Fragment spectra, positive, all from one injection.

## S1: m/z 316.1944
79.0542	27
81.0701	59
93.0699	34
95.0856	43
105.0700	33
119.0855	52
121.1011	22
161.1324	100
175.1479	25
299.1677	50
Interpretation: Best ion formula, uncertain: C16H30NO3S+. Confidence 0.78. Retention time: 3.6 min.
Fragment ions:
m/z 299.1677 C16H27O3S+ (NH3 lost)
m/z 175.1479 C13H19+ (C3H11NO3S lost)
m/z 161.1324 C12H17+ (C4H13NO3S lost)
m/z 119.0855 C9H11+ (C7H19NO3S lost)
m/z 105.0700 C8H9+
m/z 95.0856 C7H11+
m/z 93.0699 C7H9+
m/z 81.0701 C6H9+
m/z 79.0542 C6H7+

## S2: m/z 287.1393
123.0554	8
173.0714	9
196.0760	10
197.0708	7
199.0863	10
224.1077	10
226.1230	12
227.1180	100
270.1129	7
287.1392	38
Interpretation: Likely formula C16H18N2O3 ([M+H]+, ion C16H19N2O3+). Confidence 0.83. Retention time: 3.6 min.
Fragment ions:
m/z 287.1392 C16H19N2O3+ (precursor)
m/z 270.1129 C16H16NO3+ (NH3 lost)
m/z 227.1180 C14H15N2O+ (C2H4O2 lost)
m/z 226.1230 C15H16NO+ (CH3NO2 lost)
m/z 224.1077 C15H14NO+ (CH5NO2 lost)
m/z 199.0863 C12H11N2O+ (C4H8O2 lost)
m/z 197.0708 C12H9N2O+ (C4H10O2 lost)
m/z 196.0760 C13H10NO+ (C3H9NO2 lost)
m/z 173.0714 C10H9N2O+ (C6H10O2 lost)
m/z 123.0554 C6H7N2O+ (C10H12O2 lost)

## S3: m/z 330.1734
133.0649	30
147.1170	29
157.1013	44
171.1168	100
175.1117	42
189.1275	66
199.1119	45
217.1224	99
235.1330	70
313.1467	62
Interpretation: Best ion formula, uncertain: C16H28NO4S+. Confidence 0.78. Retention time: 3.7 min.
Fragment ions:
m/z 313.1467 C16H25O4S+ (NH3 lost)
m/z 235.1330 C14H19O3+ (C2H9NOS lost)
m/z 217.1224 C14H17O2+ (C2H11NO2S lost)
m/z 199.1119 C14H15O+ (C2H13NO3S lost)
m/z 189.1275 C13H17O+ (C3H11NO3S lost)
m/z 175.1117 C12H15O+ (C4H13NO3S lost)
m/z 171.1168 C13H15+ (C3H13NO4S lost)
m/z 157.1013 C12H13+ (C4H15NO4S lost)
m/z 147.1170 C11H15+ (C5H13NO4S lost)
m/z 133.0649 C9H9O+ (C7H19NO3S lost)

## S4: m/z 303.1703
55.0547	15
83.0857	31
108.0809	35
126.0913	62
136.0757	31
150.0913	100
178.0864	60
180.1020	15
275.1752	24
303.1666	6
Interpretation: The ion is C17H23N2O3+. Confidence 0.99. Retention time: 3.7 min.
Fragment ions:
m/z 275.1752 C16H23N2O2+ (CO lost)
m/z 180.1020 C10H14NO2+ (C7H9NO lost)
m/z 178.0864 C10H12NO2+ (C7H11NO lost)
m/z 150.0913 C9H12NO+ (C8H11NO2 lost)
m/z 136.0757 C8H10NO+ (C9H13NO2 lost)
m/z 126.0913 C7H12NO+ (C10H11NO2 lost)
m/z 108.0809 C7H10N+ (C10H13NO3 lost)
m/z 83.0857 C6H11+
m/z 55.0547 C4H7+

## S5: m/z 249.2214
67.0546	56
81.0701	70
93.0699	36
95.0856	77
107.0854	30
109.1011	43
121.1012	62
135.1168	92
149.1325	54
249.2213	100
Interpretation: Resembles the [M+H-H2O]+ spectrum of FA 16:1 (m/z 237.2213); the precursor differs by +C. That gives C17H29O+. The link is tentative. Retention time: 3.7 min.
Fragment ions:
m/z 249.2213 C17H29O+ (precursor)
m/z 149.1325 C11H17+ (C6H12O lost)
m/z 135.1168 C10H15+ (C7H14O lost)
m/z 109.1011 C8H13+ (C9H16O lost)
m/z 107.0854 C8H11+ (C9H18O lost)
m/z 95.0856 C7H11+ (C10H18O lost)
m/z 93.0699 C7H9+ (C10H20O lost)
m/z 81.0701 C6H9+ (C11H20O lost)
m/z 67.0546 C5H7+ (C12H22O lost)

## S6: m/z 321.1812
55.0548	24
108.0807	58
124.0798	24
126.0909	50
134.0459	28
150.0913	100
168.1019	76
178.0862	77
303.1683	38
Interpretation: Likely formula C17H24N2O4 ([M+H]+, ion C17H25N2O4+). Confidence 0.87. Retention time: 3.7 min.
Fragment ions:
m/z 178.0862 C10H12NO2+ (C7H13NO2 lost)
m/z 168.1019 C9H14NO2+ (C8H11NO2 lost)
m/z 150.0913 C9H12NO+ (C8H13NO3 lost)
m/z 126.0909 C7H12NO+ (C10H13NO3 lost)
m/z 108.0807 C7H10N+
m/z 55.0548 C4H7+

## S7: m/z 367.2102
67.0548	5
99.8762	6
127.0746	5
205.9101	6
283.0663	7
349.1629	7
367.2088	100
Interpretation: No confident match or formula. Retention time: 3.7 min.

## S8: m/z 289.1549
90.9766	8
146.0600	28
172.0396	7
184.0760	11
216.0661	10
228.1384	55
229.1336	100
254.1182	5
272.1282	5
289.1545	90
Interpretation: Likely formula C16H20N2O3 ([M+H]+, ion C16H21N2O3+). Confidence 0.76. Retention time: 3.8 min.
Fragment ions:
m/z 289.1545 C16H21N2O3+ (precursor)
m/z 272.1282 C16H18NO3+ (NH3 lost)
m/z 254.1182 C16H16NO2+ (H2O + NH3 lost)
m/z 229.1336 C14H17N2O+ (C2H4O2 lost)
m/z 228.1384 C15H18NO+ (CH3NO2 lost)
m/z 216.0661 C12H10NO3+ (C4H11N lost)
m/z 184.0760 C12H10NO+ (C4H11NO2 lost)
m/z 172.0396 C10H6NO2+ (C6H15NO lost)
m/z 146.0600 C9H8NO+ (C7H13NO2 lost)

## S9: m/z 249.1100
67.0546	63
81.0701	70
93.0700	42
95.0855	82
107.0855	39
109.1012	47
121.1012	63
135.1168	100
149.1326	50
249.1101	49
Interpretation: Likely formula C12H18O4 ([M+Na]+, ion C12H18NaO4+). Confidence 0.90. Retention time: 3.8 min.
Fragment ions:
m/z 249.1101 C12H18NaO4+ (precursor)
m/z 135.1168 C10H15+ (C2H3NaO4 lost)
m/z 109.1012 C8H13+ (C4H5NaO4 lost)
m/z 107.0855 C8H11+ (C4H7NaO4 lost)
m/z 95.0855 C7H11+ (C5H7NaO4 lost)
m/z 93.0700 C7H9+ (C5H9NaO4 lost)
m/z 81.0701 C6H9+ (C6H9NaO4 lost)
m/z 67.0546 C5H7+ (C7H11NaO4 lost)

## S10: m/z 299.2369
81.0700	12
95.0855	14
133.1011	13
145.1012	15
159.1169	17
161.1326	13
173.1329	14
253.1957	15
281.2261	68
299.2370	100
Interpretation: The ion is C21H31O+. Likely class: Steroids and steroid derivatives. Confidence 1.00. Retention time: 3.9 min.
Possible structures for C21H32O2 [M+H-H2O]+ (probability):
5beta-pregnan-3,20-dione, CC(=O)C1CCC2C3CCC4CC(=O)CCC4(C)C3CCC12C (0.29)
C=C1CCC2C3CCC4CC(C)(O)CCC4(C=O)C3CCC12C (0.04)
something else (0.67)
Fragment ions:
m/z 299.2370 C21H31O+ (precursor)
m/z 281.2261 C21H29+ (H2O lost)
m/z 253.1957 C19H25+ (C2H6O lost)
m/z 173.1329 C13H17+ (C8H14O lost)
m/z 161.1326 C12H17+ (C9H14O lost)
m/z 159.1169 C12H15+ (C9H16O lost)
m/z 145.1012 C11H13+ (C10H18O lost)
m/z 133.1011 C10H13+ (C11H18O lost)
m/z 95.0855 C7H11+
m/z 81.0700 C6H9+

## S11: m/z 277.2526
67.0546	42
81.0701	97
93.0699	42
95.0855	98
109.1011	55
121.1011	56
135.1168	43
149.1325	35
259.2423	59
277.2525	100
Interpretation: The ion is C19H33O+. Confidence 1.00. Retention time: 3.9 min.
Fragment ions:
m/z 277.2525 C19H33O+ (precursor)
m/z 259.2423 C19H31+ (H2O lost)
m/z 149.1325 C11H17+ (C8H16O lost)
m/z 135.1168 C10H15+ (C9H18O lost)
m/z 109.1011 C8H13+ (C11H20O lost)
m/z 95.0855 C7H11+ (C12H22O lost)
m/z 93.0699 C7H9+ (C12H24O lost)
m/z 81.0701 C6H9+ (C13H24O lost)
m/z 67.0546 C5H7+

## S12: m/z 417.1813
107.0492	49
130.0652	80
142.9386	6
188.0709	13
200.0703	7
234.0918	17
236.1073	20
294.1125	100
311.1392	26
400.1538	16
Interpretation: The ion is C25H25N2O4+. Confidence 0.97. Retention time: 4.0 min.
Fragment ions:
m/z 400.1538 C25H22NO4+ (NH3 lost)
m/z 311.1392 C18H19N2O3+ (C7H6O lost)
m/z 294.1125 C18H16NO3+ (C7H9NO lost)
m/z 236.1073 C16H14NO+ (C9H11NO3 lost)
m/z 234.0918 C16H12NO+ (C9H13NO3 lost)
m/z 200.0703 C12H10NO2+
m/z 188.0709 C11H10NO2+
m/z 130.0652 C9H8N+
m/z 107.0492 C7H7O+

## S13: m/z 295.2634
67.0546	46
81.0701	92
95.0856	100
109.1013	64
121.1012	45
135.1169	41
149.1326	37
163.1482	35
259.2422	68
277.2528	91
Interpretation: The ion is C19H35O2+. Likely class: Fatty Acyls. Confidence 1.00. Retention time: 4.0 min.
Fragment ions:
m/z 277.2528 C19H33O+ (H2O lost)
m/z 259.2422 C19H31+ (2 H2O lost)
m/z 163.1482 C12H19+ (C7H16O2 lost)
m/z 149.1326 C11H17+ (C8H18O2 lost)
m/z 135.1169 C10H15+ (C9H20O2 lost)
m/z 109.1013 C8H13+ (C11H22O2 lost)
m/z 95.0856 C7H11+
m/z 81.0701 C6H9+
m/z 67.0546 C5H7+

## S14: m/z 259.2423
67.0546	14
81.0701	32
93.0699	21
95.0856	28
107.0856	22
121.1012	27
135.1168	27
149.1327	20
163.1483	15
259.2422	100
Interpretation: The ion is C19H31+. Confidence 1.00. Retention time: 4.0 min.
Fragment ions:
m/z 259.2422 C19H31+ (precursor)
m/z 163.1483 C12H19+ (C7H12 lost)
m/z 149.1327 C11H17+ (C8H14 lost)
m/z 135.1168 C10H15+ (C9H16 lost)
m/z 107.0856 C8H11+ (C11H20 lost)
m/z 95.0856 C7H11+ (C12H20 lost)
m/z 93.0699 C7H9+ (C12H22 lost)
m/z 81.0701 C6H9+ (C13H22 lost)
m/z 67.0546 C5H7+ (C14H24 lost)

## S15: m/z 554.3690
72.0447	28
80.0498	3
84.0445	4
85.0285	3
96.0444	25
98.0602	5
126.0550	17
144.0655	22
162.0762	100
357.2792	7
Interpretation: The ion is C30H52NO8+. Likely class: Steroids and steroid derivatives. Confidence 0.91. Retention time: 4.1 min.
Fragment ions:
m/z 357.2792 C24H37O2+ (C6H15NO6 lost)
m/z 162.0762 C6H12NO4+
m/z 144.0655 C6H10NO3+
m/z 126.0550 C6H8NO2+
m/z 98.0602 C5H8NO+
m/z 96.0444 C5H6NO+
m/z 84.0445 C4H6NO+
m/z 72.0447 C3H6NO+

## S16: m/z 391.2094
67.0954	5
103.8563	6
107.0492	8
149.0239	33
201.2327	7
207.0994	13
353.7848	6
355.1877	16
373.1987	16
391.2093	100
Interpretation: Likely formula C20H32O6 ([M+Na]+, ion C20H32NaO6+). Confidence 0.94. Retention time: 4.1 min.
Fragment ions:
m/z 391.2093 C20H32NaO6+ (precursor)
m/z 373.1987 C20H30NaO5+ (H2O lost)
m/z 207.0994 C10H16NaO3+ (C10H16O3 lost)
m/z 149.0239 C8H5O3+
m/z 107.0492 C7H7O+

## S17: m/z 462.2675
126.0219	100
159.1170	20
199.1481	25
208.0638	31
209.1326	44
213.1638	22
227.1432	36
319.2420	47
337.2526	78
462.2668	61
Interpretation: Best ion formula, uncertain: C26H40NO4S+. Confidence 0.64. Retention time: 4.1 min.
Fragment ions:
m/z 462.2668 C26H40NO4S+ (precursor)
m/z 337.2526 C24H33O+ (C2H7NO3S lost)
m/z 319.2420 C24H31+ (C2H9NO4S lost)
m/z 227.1432 C16H19O+
m/z 213.1638 C16H21+
m/z 209.1326 C16H17+
m/z 208.0638 C7H14NO4S+
m/z 199.1481 C15H19+
m/z 159.1170 C12H15+
m/z 126.0219 C2H8NO3S+

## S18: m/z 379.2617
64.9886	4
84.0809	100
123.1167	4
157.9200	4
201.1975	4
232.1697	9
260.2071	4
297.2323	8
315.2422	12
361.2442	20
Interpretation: Unknown. Retention time: 4.1 min.

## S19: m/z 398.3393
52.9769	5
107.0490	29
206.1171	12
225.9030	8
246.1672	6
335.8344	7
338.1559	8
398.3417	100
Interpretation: Unknown. Retention time: 4.2 min.

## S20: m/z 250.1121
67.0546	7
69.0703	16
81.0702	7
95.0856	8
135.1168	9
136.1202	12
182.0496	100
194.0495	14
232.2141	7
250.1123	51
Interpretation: Likely formula C11H15N5S ([M+H]+, ion C11H16N5S+). Confidence 0.94. Retention time: 4.2 min.
Possible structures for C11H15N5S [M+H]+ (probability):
N-(3-methylbut-2-enyl)-2-methylsulfanyl-7H-purin-6-amine, CSc1nc(NCC=C(C)C)c2[nH]cnc2n1 (0.52)
something else (0.48)
Fragment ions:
m/z 250.1123 C11H16N5S+ (precursor)
m/z 194.0495 C7H8N5S+ (C4H8 lost)
m/z 182.0496 C6H8N5S+ (C5H8 lost)
m/z 95.0856 C7H11+ (C4H5N5S lost)
m/z 81.0702 C6H9+ (C5H7N5S lost)
m/z 69.0703 C5H9+ (C6H7N5S lost)
m/z 67.0546 C5H7+ (C6H9N5S lost)

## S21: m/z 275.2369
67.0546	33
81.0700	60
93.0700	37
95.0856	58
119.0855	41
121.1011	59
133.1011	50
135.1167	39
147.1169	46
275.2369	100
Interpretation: The ion is C19H31O+. Confidence 1.00. Retention time: 4.3 min.
Fragment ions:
m/z 275.2369 C19H31O+ (precursor)
m/z 147.1169 C11H15+ (C8H16O lost)
m/z 135.1167 C10H15+ (C9H16O lost)
m/z 133.1011 C10H13+ (C9H18O lost)
m/z 119.0855 C9H11+ (C10H20O lost)
m/z 95.0856 C7H11+ (C12H20O lost)
m/z 93.0700 C7H9+ (C12H22O lost)
m/z 81.0700 C6H9+ (C13H22O lost)
m/z 67.0546 C5H7+

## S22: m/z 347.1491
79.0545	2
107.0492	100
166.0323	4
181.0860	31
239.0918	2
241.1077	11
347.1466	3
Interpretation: The ion is C19H23O6+. Confidence 0.99. Retention time: 4.3 min.
Fragment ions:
m/z 347.1466 C19H23O6+ (precursor)
m/z 241.1077 C12H17O5+ (C7H6O lost)
m/z 181.0860 C10H13O3+ (C9H10O3 lost)
m/z 107.0492 C7H7O+

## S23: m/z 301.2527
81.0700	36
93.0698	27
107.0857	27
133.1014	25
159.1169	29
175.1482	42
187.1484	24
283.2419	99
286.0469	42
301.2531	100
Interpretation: The ion is C21H33O+. Likely class: Steroids and steroid derivatives. Confidence 1.00. Retention time: 4.3 min.
Fragment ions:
m/z 301.2531 C21H33O+ (precursor)
m/z 283.2419 C21H31+ (H2O lost)
m/z 187.1484 C14H19+ (C7H14O lost)
m/z 175.1482 C13H19+ (C8H14O lost)
m/z 159.1169 C12H15+ (C9H18O lost)
m/z 133.1014 C10H13+ (C11H20O lost)
m/z 107.0857 C8H11+ (C13H22O lost)
m/z 93.0698 C7H9+
m/z 81.0700 C6H9+

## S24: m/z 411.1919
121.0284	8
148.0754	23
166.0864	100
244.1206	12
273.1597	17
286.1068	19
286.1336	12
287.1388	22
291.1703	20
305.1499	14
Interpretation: Best ion formula, uncertain: C23H27N2O5+. Confidence 0.85. Retention time: 4.3 min.
Fragment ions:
m/z 305.1499 C16H21N2O4+ (C7H6O lost)
m/z 291.1703 C16H23N2O3+ (C7H4O2 lost)
m/z 287.1388 C16H19N2O3+ (C7H8O2 lost)
m/z 286.1068 C16H16NO4+ (C7H11NO lost)
m/z 273.1597 C16H21N2O2+ (C7H6O3 lost)
m/z 244.1206 C14H16N2O2+•
m/z 166.0864 C9H12NO2+
m/z 148.0754 C9H10NO+
m/z 121.0284 C7H5O2+

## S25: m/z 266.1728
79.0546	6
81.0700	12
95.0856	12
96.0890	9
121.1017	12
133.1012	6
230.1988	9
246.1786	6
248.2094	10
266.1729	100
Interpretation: The ion is C13H25NNaO3+. This ion alone may not settle the call. Confidence 0.93. Retention time: 4.4 min.
Fragment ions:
m/z 266.1729 C13H25NNaO3+ (precursor)
m/z 133.1012 C10H13+ (C3H12NNaO3 lost)
m/z 95.0856 C7H11+ (C6H14NNaO3 lost)
m/z 81.0700 C6H9+ (C7H16NNaO3 lost)
m/z 79.0546 C6H7+ (C7H18NNaO3 lost)

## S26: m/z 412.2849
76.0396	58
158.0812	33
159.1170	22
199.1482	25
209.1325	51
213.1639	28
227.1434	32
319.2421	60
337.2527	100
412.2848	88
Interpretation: The ion is C26H38NO3+. Likely class: Steroids and steroid derivatives. Confidence 0.99. Retention time: 4.5 min.
Fragment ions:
m/z 412.2848 C26H38NO3+ (precursor)
m/z 337.2527 C24H33O+ (C2H5NO2 lost)
m/z 319.2421 C24H31+ (C2H7NO3 lost)
m/z 227.1434 C16H19O+ (C10H19NO2 lost)
m/z 213.1639 C16H21+ (C10H17NO3 lost)
m/z 209.1325 C16H17+
m/z 199.1482 C15H19+
m/z 159.1170 C12H15+
m/z 158.0812 C7H12NO3+
m/z 76.0396 C2H6NO2+

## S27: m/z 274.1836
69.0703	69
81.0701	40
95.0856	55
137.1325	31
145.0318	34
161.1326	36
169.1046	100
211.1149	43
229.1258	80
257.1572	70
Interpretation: The ion is C14H28NO2S+. Confidence 0.93. Retention time: 4.5 min.
Fragment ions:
m/z 257.1572 C14H25O2S+ (NH3 lost)
m/z 229.1258 C12H21O2S+ (C2H7N lost)
m/z 211.1149 C12H19OS+ (C2H9NO lost)
m/z 169.1046 C10H17S+ (C4H11NO2 lost)
m/z 161.1326 C12H17+ (C2H11NO2S lost)
m/z 145.0318 C6H9O2S+ (C8H19N lost)
m/z 137.1325 C10H17+ (C4H11NO2S lost)
m/z 95.0856 C7H11+ (C7H17NO2S lost)
m/z 81.0701 C6H9+ (C8H19NO2S lost)
m/z 69.0703 C5H9+

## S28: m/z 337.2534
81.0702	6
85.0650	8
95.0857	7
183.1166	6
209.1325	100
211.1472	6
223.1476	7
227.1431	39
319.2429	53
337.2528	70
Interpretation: Best ion formula, uncertain: C24H33O+. Confidence 0.84. Retention time: 4.5 min.
Fragment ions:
m/z 337.2528 C24H33O+ (precursor)
m/z 319.2429 C24H31+ (H2O lost)
m/z 227.1431 C16H19O+ (C8H14 lost)
m/z 223.1476 C17H19+ (C7H14O lost)
m/z 209.1325 C16H17+ (C8H16O lost)
m/z 183.1166 C14H15+ (C10H18O lost)
m/z 95.0857 C7H11+
m/z 85.0650 C5H9O+
m/z 81.0702 C6H9+

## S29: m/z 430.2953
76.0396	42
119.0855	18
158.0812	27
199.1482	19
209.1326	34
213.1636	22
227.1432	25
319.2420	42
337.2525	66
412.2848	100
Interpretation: [M+H-2H2O]+ of glycocholic acid (C26H43NO6); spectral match. CC(CCC(=O)NCC(=O)O)C1CCC2C3C(O)CC4CC(O)CCC4(C)C3CC(O)C12C. (Lipids and lipid-like molecules / Steroids and steroid derivatives). Retention time: 4.5 min.
Fragment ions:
m/z 412.2848 C26H38NO3+ (H2O lost)
m/z 337.2525 C24H33O+ (C2H7NO3 lost)
m/z 319.2420 C24H31+ (C2H9NO4 lost)
m/z 227.1432 C16H19O+
m/z 213.1636 C16H21+
m/z 209.1326 C16H17+
m/z 199.1482 C15H19+
m/z 158.0812 C7H12NO3+
m/z 119.0855 C9H11+
m/z 76.0396 C2H6NO2+

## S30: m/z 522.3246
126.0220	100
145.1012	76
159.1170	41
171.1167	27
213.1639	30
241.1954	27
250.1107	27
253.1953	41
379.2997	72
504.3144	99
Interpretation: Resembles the [M+H-2H2O]+ spectrum of Taurocholic acid (CC(CCC(O)=NCCS(=O)(=O)O)C1CCC2C3C(O)CC4CC(O)CCC4(C)C3CC(O)C12C, m/z 480.2778); the precursor differs by +C3H6. That gives C29H48NO5S+. The formula is firmer than the structure. Retention time: 4.7 min.
Fragment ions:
m/z 504.3144 C29H46NO4S+ (H2O lost)
m/z 379.2997 C27H39O+ (C2H9NO4S lost)
m/z 253.1953 C19H25+
m/z 250.1107 C10H20NO4S+
m/z 241.1954 C18H25+
m/z 213.1639 C16H21+
m/z 171.1167 C13H15+
m/z 159.1170 C12H15+
m/z 145.1012 C11H13+
m/z 126.0220 C2H8NO3S+

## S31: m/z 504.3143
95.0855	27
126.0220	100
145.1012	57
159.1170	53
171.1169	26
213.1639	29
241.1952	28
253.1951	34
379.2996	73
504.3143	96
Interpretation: Formula only (level 4): ion C29H46NO4S+; adduct uncertain. Possibly an in-source product of S30. Retention time: 4.7 min.
Fragment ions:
m/z 504.3143 C29H46NO4S+ (precursor)
m/z 379.2996 C27H39O+ (C2H7NO3S lost)
m/z 253.1951 C19H25+
m/z 241.1952 C18H25+
m/z 213.1639 C16H21+
m/z 171.1169 C13H15+
m/z 159.1170 C12H15+
m/z 145.1012 C11H13+
m/z 126.0220 C2H8NO3S+
m/z 95.0855 C7H11+

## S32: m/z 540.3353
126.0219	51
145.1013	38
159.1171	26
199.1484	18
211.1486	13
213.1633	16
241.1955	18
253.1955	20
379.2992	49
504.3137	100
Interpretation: The ion is C29H50NO6S+. Likely class: Steroids and steroid derivatives. Confidence 0.99. Retention time: 4.7 min.
Possible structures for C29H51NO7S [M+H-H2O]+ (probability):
CC(CCCC(C)C1CCC2C3C(O)CC4CC(O)CCC4(C)C3CC(O)C12C)C(=O)NCCS(=O)(=O)O (0.26)
something else (0.74)
Fragment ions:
m/z 504.3137 C29H46NO4S+ (2 H2O lost)
m/z 379.2992 C27H39O+ (C2H11NO5S lost)
m/z 253.1955 C19H25+
m/z 241.1955 C18H25+
m/z 213.1633 C16H21+
m/z 211.1486 C16H19+
m/z 199.1484 C15H19+
m/z 159.1171 C12H15+
m/z 145.1013 C11H13+
m/z 126.0219 C2H8NO3S+

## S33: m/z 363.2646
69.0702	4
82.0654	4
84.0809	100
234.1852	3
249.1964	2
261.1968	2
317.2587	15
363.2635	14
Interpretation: The ion is C21H35N2O3+. Confidence 1.00. Retention time: 4.8 min.
Fragment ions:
m/z 363.2635 C21H35N2O3+ (precursor)
m/z 317.2587 C20H33N2O+ (CH2O2 lost)
m/z 84.0809 C5H10N+

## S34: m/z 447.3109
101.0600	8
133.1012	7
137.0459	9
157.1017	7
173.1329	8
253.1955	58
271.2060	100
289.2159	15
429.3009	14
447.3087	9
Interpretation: The ion is C27H43O5+. Likely class: Steroids and steroid derivatives. Confidence 1.00. Retention time: 4.8 min.
Fragment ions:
m/z 447.3087 C27H43O5+ (precursor)
m/z 429.3009 C27H41O4+ (H2O lost)
m/z 289.2159 C19H29O2+ (C8H14O3 lost)
m/z 271.2060 C19H27O+ (C8H16O4 lost)
m/z 253.1955 C19H25+ (C8H18O5 lost)
m/z 173.1329 C13H17+
m/z 157.1017 C12H13+
m/z 133.1012 C10H13+
m/z 101.0600 C5H9O2+

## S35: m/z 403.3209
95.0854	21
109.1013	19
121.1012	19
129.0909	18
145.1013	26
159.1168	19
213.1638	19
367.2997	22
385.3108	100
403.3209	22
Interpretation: The ion is C26H43O3+. Likely class: Steroids and steroid derivatives. Confidence 1.00. Retention time: 4.8 min.
Fragment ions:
m/z 403.3209 C26H43O3+ (precursor)
m/z 385.3108 C26H41O2+ (H2O lost)
m/z 367.2997 C26H39O+ (2 H2O lost)
m/z 213.1638 C16H21+ (C10H22O3 lost)
m/z 159.1168 C12H15+
m/z 145.1013 C11H13+
m/z 129.0909 C7H13O2+
m/z 109.1013 C8H13+
m/z 95.0854 C7H11+

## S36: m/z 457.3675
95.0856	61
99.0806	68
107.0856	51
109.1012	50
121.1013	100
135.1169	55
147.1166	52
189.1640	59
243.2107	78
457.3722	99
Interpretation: Level 3: related to the [M+H]+ ion of 22-Hydoxy-2-hopen-1-one, CC(C)(O)C1CCC2(C)C1CCC1(C)C2CCC2C3(C)C(=O)C=CC(C)(C)C3CCC21C, with +O (+15.9949 Da). Ion C30H49O3+, neutral C30H48O3. Treat the relationship as a lead only. Retention time: 4.9 min.
Fragment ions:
m/z 457.3722 C30H49O3+ (precursor)
m/z 189.1640 C14H21+
m/z 147.1166 C11H15+
m/z 135.1169 C10H15+
m/z 109.1012 C8H13+
m/z 107.0856 C8H11+
m/z 99.0806 C6H11O+
m/z 95.0856 C7H11+

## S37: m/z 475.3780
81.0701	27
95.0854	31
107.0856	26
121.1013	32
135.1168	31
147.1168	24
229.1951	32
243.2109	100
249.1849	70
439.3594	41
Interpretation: The ion is C30H51O4+. Confidence 0.99. Retention time: 4.9 min.
Fragment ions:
m/z 249.1849 C16H25O2+
m/z 243.2109 C18H27+
m/z 229.1951 C17H25+
m/z 147.1168 C11H15+
m/z 135.1168 C10H15+
m/z 107.0856 C8H11+
m/z 95.0854 C7H11+
m/z 81.0701 C6H9+

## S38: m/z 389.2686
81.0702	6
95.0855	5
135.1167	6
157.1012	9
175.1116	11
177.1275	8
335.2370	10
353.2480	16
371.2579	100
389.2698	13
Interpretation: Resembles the [M+H]+ spectrum of 9-acetyl-17-hydroxy-10,14-dimethyl-20-oxahexacyclo[11.9.0.0<2,10>.0<4,9>.0<14, 19>.0<19,21>]docosane (CC(=O)C12CCCCC1CC1C3CC4OC45CC(O)CCC5(C)C3CCC12C, m/z 387.2894); the precursor differs by +O -CH2. Formula C24H36O4, [M+H]+. The scaffold is a hypothesis. Retention time: 4.9 min.
Fragment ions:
m/z 389.2698 C24H37O4+ (precursor)
m/z 371.2579 C24H35O3+ (H2O lost)
m/z 353.2480 C24H33O2+ (2 H2O lost)
m/z 335.2370 C24H31O+ (3 H2O lost)
m/z 177.1275 C12H17O+
m/z 175.1116 C12H15O+
m/z 157.1012 C12H13+
m/z 135.1167 C10H15+
m/z 95.0855 C7H11+
m/z 81.0702 C6H9+

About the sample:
Source given for the study: environmental samples
Instrument: Q Exactive
Preparation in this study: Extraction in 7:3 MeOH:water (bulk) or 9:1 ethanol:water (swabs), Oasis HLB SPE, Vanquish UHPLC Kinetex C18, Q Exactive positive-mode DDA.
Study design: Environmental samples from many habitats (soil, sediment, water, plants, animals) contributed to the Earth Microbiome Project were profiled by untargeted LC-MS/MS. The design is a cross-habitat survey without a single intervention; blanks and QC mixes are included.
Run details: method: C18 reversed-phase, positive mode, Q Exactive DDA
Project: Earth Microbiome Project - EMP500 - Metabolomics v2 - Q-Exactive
